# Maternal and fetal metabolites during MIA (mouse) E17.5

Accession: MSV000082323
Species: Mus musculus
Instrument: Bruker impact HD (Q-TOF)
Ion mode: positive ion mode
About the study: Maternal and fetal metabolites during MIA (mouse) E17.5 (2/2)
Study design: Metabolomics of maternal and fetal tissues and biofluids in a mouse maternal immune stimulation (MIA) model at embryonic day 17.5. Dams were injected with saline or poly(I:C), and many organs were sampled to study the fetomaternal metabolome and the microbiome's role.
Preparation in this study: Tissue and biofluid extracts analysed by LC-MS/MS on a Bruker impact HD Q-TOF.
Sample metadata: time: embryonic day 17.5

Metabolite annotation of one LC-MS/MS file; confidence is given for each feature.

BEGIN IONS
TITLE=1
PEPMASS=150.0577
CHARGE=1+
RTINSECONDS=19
84.044 1
87.026 1
89.058 1
102.054 7 C4H8NO2+ loss of CH4S
103.060 1
104.052 43 C4H10NS+ loss of CH2O2
105.000 1
105.053 1
106.048 1
128.025 1
133.007 1
133.031 38 C5H9O2S+ loss of NH3
134.031 2
150.058 100 C5H12NO2S+ (precursor)
END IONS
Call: C5H11NO2S, seen as [M+H]+; assigned to Methionine, CSCCC(N)C(=O)O. Confidence 0.91.
Possible structures for C5H11NO2S [M+H]+ (probability): Methionine, CSCCC(N)C(=O)O (91%); other (9%)

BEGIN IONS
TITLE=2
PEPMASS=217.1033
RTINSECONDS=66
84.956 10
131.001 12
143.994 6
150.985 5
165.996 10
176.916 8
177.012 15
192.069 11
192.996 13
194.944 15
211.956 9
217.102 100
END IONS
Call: No confident match or formula.

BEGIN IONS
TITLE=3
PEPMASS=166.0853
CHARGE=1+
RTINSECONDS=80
84.959 6
102.969 2
103.053 2
107.048 1 C7H7O+ loss of C2H5NO
120.080 100 C8H10N+ loss of CH2O2
121.082 11
130.965 2
131.046 5
132.053 1
143.998 3
149.058 4 C9H9O2+ loss of NH3
149.078 2
150.060 1
162.007 1
166.085 68 C9H12NO2+ (precursor)
END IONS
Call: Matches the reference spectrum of Phenylalanine. Formula C9H11NO2, ion [M+H]+, structure NC(Cc1ccccc1)C(=O)O.

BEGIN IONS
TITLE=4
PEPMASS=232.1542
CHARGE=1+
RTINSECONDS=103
85.028 11 C4H5O2+
86.019 4
86.030 5
136.072 6
144.103 11 C7H14NO2+ loss of C4H8O2
147.079 6
150.937 5
153.076 6
157.100 6
158.928 4
158.960 4
173.082 15 C8H13O4+ loss of C3H9N
185.135 8
197.002 5
198.035 5
210.956 6
212.960 11
214.121 4
215.860 8
225.994 9
226.159 6
232.154 100 C11H22NO4+ (precursor)
END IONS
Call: Level 3: CAR 4:0 | C11H21NO4 | [M+H]+. The spectrum gives chain length, not branching or attachment site.

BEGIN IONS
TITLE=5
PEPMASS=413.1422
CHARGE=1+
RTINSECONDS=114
119.032 5
120.065 5 C4H10NO3+
127.086 2
136.032 2
136.061 28
137.067 6
162.041 36 C6H4N5O+
237.014 3
241.118 4
264.992 2
268.107 5
281.098 100
282.103 11
283.100 6
292.903 2
294.086 3
295.092 3
332.789 2
360.216 3
391.843 2
410.916 2
413.141 11 C15H21N6O8+ (precursor)
END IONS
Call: C15H20N6O8, [M+H]+: N6-Threonylcarbamoyladenosine or an isomer (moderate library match). c1(NC(=O)NC(C(=O)O)C(C)O)ncnc2c1ncn2C1OC(CO)C(O)C1O

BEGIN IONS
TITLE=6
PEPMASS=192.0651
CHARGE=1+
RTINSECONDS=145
94.064 20 C6H8N+ loss of C4H2O3
120.047 9
121.101 4
132.045 9 C8H6NO+ loss of C2H4O2
138.067 5
144.980 7
146.059 100 C9H8NO+ loss of CH2O2
146.969 5
147.056 5
150.053 11
150.940 10
164.070 12 C9H10NO2+ loss of CO
165.027 5
166.975 5
167.017 5
167.974 7
170.050 8
171.031 5
174.054 46 C10H8NO2+ loss of H2O
180.063 7
188.020 4
192.065 82 C10H10NO3+ (precursor)
END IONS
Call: C10H10NO3+; most likely C10H9NO3 as [M+H]+. No structure assigned. Confidence 0.98.

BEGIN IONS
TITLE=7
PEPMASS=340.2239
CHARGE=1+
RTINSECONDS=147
83.022 3
110.071 7 C5H8N3+
111.071 2
112.085 3
122.071 12 C6H8N3+
124.087 14 C6H10N3+
138.102 3 C7H12N3+
139.146 3
142.082 3
164.078 14
165.058 5
182.094 28
182.190 3 C12H24N+
183.096 9
205.015 2
210.083 3
228.098 19 C9H14N3O4+
288.006 3
291.973 3
294.216 51 C16H28N3O2+ loss of CH2O2
295.218 3
340.222 100 C17H30N3O4+ (precursor)
END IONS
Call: C17H30N3O4+; most likely C17H29N3O4 as [M+H]+. No structure assigned. Confidence 0.94.
Possible structures for C17H29N3O4 [M+H]+ (probability): CCCCCCCCOC(=O)CCNC(Cc1cnc[nH]1)C(=O)O (in silico) (20%); other (80%)

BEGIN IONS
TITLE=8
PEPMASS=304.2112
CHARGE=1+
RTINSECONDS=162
86.059 9 C4H8NO+
88.038 1
114.051 2
125.083 1
128.071 1 C6H10NO2+
132.066 20 C5H10NO3+
133.070 3
146.082 17 C6H12NO3+
147.083 1
156.067 6 C7H10NO3+
157.067 2
174.074 8
185.954 1
192.086 33 C7H14NO5+
193.090 2
193.142 1
217.956 2
219.100 1
235.972 1
241.237 2
258.207 7 C14H28NO3+ loss of CH2O2
304.211 100 C15H30NO5+ (precursor)
END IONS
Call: C15H30NO5+; most likely C15H29NO5 as [M+H]+. No structure assigned. Confidence 0.97.

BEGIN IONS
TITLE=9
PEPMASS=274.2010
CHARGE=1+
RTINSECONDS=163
98.054 1
102.019 1
102.054 21 C4H8NO2+
116.070 15 C5H10NO2+
117.074 3
144.068 2
149.005 1
162.075 46 C6H12NO4+
176.118 1
186.999 1
190.952 1
210.008 1
210.958 1
224.984 1
228.195 6 C13H26NO2+ loss of CH2O2
229.176 1
229.198 1
229.996 1
230.113 1
257.108 1
268.971 1
274.201 100 C14H28NO4+ (precursor)
END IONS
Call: C14H28NO4+; most likely C14H27NO4 as [M+H]+. No structure assigned. Confidence 0.95.

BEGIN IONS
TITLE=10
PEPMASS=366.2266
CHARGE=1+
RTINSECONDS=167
90.050 3
119.051 3
120.079 2
123.043 12 C7H7O2+
133.051 2
136.074 2
146.060 5 C9H8NO+
147.042 4
148.076 42 C9H10NO+
165.054 10 C9H9O3+
182.081 2
190.085 5 C11H12NO2+
194.081 30 C10H12NO3+
195.087 3
208.096 53 C11H14NO3+
209.099 6
254.102 20 C12H16NO5+
255.100 5
320.189 2
320.221 12 C19H30NO3+ loss of CH2O2
321.226 3
366.227 100 C20H32NO5+ (precursor)
END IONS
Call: C20H32NO5+; most likely C20H31NO5 as [M+H]+. No structure assigned. Confidence 0.95.

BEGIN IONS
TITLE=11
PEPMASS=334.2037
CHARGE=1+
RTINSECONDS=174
88.039 5 C3H6NO2+
128.071 5 C6H10NO2+
133.033 7 C5H9O2S+
158.061 2
162.059 13 C6H12NO2S+
175.148 1 C13H19+
176.074 18 C7H14NO2S+
177.078 2
178.070 1 C10H12NS+
193.116 1
222.079 17 C8H16NO4S+
223.079 5
224.080 1
228.941 1
229.214 1
248.983 1
288.196 4
289.204 2
293.968 1
322.936 1
332.099 1
334.202 100 C16H32NO4S+ (precursor)
END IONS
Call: C16H32NO4S+; most likely C16H31NO4S as [M+H]+. No structure assigned. Confidence 0.95.

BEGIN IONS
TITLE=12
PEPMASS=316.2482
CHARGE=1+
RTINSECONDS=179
87.981 1
88.038 9 C3H6NO2+
98.096 3 C6H12N+
116.065 1
120.077 1
126.087 1
134.124 1
140.107 9 C8H14NO+
144.065 2
144.100 12
145.102 2
158.071 1
158.117 53 C8H16NO2+
159.119 2
193.987 1
204.122 34 C9H18NO4+
205.127 7
221.993 1
270.243 9 C16H32NO2+ loss of CH2O2
271.251 2
305.055 1
316.248 100 C17H34NO4+ (precursor)
END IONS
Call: Ion formula C17H34NO4+; adduct and structure open. Confidence 1.00.

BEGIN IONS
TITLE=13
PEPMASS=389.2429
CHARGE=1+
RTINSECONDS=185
86.027 3
90.053 4
115.056 4
117.056 4
128.031 4
132.081 24 C9H10N+
133.083 4
143.069 4 C7H11O3+
144.078 16
146.055 22
147.037 2
147.063 3
170.061 3 C11H8NO+
188.070 50 C11H10NO2+
189.078 5
189.974 2
217.095 7 C12H13N2O2+
220.920 3
258.170 5 C13H24NO4+
343.242 3
344.002 2
389.243 100 C22H33N2O4+ (precursor)
END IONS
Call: C22H33N2O4+; most likely C22H32N2O4 as [M+H]+. No structure assigned. Class: Carboxylic acids and derivatives. Confidence 0.94.
Possible structures for C22H32N2O4 [M+H]+ (probability): CCCCCCCCOC(=O)CCNC(Cc1c[nH]c2ccccc12)C(=O)O (in silico) (9%); CCCCC(CC)COC(=O)CCNC(Cc1c[nH]c2ccccc12)C(=O)O (in silico) (8%); other (83%)

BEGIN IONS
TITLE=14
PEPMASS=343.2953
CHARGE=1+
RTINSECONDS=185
95.085 5 C7H11+
111.044 4 C6H7O2+
149.014 5
172.935 4
183.087 5
183.170 5
218.926 4
239.130 4
240.231 100 C15H30NO+
241.236 19
242.240 4
243.096 4
248.175 4
257.090 5
277.031 5
283.268 6
288.098 4
292.119 5
297.167 4
317.028 4
325.266 4
327.143 4
END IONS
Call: Ion formula C19H39N2O3+; adduct and structure open. Confidence 0.99.

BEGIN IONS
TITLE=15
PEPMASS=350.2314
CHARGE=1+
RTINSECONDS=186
98.975 1
107.048 2 C7H7O+
117.056 2 C5H9O3+
120.079 1
130.065 4 C9H8N+
132.081 42 C9H10N+
133.084 6
149.064 1
150.087 1
174.092 9 C11H12NO+
178.087 24 C10H12NO2+
179.091 2
192.103 32 C11H14NO2+
193.068 2
193.108 5
206.994 1
227.065 1
238.107 27 C12H16NO4+
257.059 2
304.228 11 C19H30NO2+ loss of CH2O2
316.100 1
350.233 100 C20H32NO4+ (precursor)
END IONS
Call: C20H32NO4+; most likely C20H31NO4 as [M+H]+. No structure assigned. Confidence 0.96.
Possible structures for C20H31NO4 [M+H]+ (probability): CCCCC(CC)COC(=O)CCNC(Cc1ccccc1)C(=O)O (in silico) (16%); other (84%)

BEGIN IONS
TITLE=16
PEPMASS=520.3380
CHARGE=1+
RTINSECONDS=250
104.106 19 C5H14NO+
124.998 12
133.102 5 C10H13+
182.012 4
184.074 99 C5H15NO4P+
185.068 7
258.112 5
266.909 5
274.864 5
294.060 6
304.982 5
321.930 5
325.964 4
434.874 9
446.440 5
459.157 5
463.807 6
469.226 6
482.166 7
502.332 6 C26H49NO6P+ loss of H2O
507.498 6
520.340 100 C26H51NO7P+ (precursor)
END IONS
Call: LPC 18:2, C26H50NO7P, [M+H]+; lysophosphatidylcholine by its class-specific fragments.

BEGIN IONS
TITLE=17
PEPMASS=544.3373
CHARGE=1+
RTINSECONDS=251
104.107 33 C5H14NO+
105.109 6
112.056 5
125.000 14 C2H6O4P+
184.073 69 C5H15NO4P+
185.076 11
258.106 9
274.995 5
294.955 6
385.740 5
395.483 10
443.080 5
483.239 7
489.017 5
498.475 7
499.005 5
507.497 18
510.008 10
526.331 6 C28H49NO6P+ loss of H2O
542.280 5
542.319 9
544.344 100 C28H51NO7P+ (precursor)
END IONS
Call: lysophosphatidylcholine; LPC 20:4; C28H50NO7P; [M+H]+.

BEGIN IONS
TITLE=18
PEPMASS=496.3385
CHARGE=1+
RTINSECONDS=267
86.096 2 C5H12N+
87.099 1
104.106 13 C5H14NO+
105.110 2
124.999 4 C2H6O4P+
184.072 51
185.070 3
199.025 1
250.919 1
259.105 1
302.936 2
313.269 2
343.921 1
398.916 1
440.104 1
444.006 2
450.816 1
452.314 2
457.414 1
478.334 6
494.508 1
496.340 100 C24H51NO7P+ (precursor)
END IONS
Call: lysophosphatidylcholine; LPC 16:0; C24H50NO7P; [M+H]+.

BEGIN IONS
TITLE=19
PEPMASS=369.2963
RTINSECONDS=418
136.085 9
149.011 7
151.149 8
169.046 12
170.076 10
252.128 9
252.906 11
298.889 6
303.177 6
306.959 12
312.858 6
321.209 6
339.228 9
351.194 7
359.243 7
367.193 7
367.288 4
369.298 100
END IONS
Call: Unknown.

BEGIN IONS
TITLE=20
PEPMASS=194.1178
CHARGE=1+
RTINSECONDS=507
89.061 7
135.043 11 C8H7O2+ loss of C3H9N
169.949 8
175.091 4
194.117 100 C11H16NO2+ (precursor)
END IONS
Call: Ion formula C11H16NO2+; adduct and structure open. Confidence 0.97.

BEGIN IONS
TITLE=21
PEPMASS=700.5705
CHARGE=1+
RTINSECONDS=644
90.974 5
184.030 4
184.072 27
239.241 7
252.266 13
256.262 4
264.268 100 C18H34N+
265.273 22
282.279 16 C18H36NO+
348.942 4
490.498 4 C33H64NO+
502.516 5
504.520 5
520.504 24 C34H66NO2+
521.506 17 C38H65+
538.521 8 C34H68NO3+
557.935 4
682.487 4
682.562 33 C40H76NO7+ loss of H2O
683.565 13
684.562 5
700.573 7 C40H78NO8+ (precursor)
END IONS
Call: Level 3: HexCer 18:1;O2/16:0 | C40H77NO8 | [M+H]+. Double-bond positions are not determined.
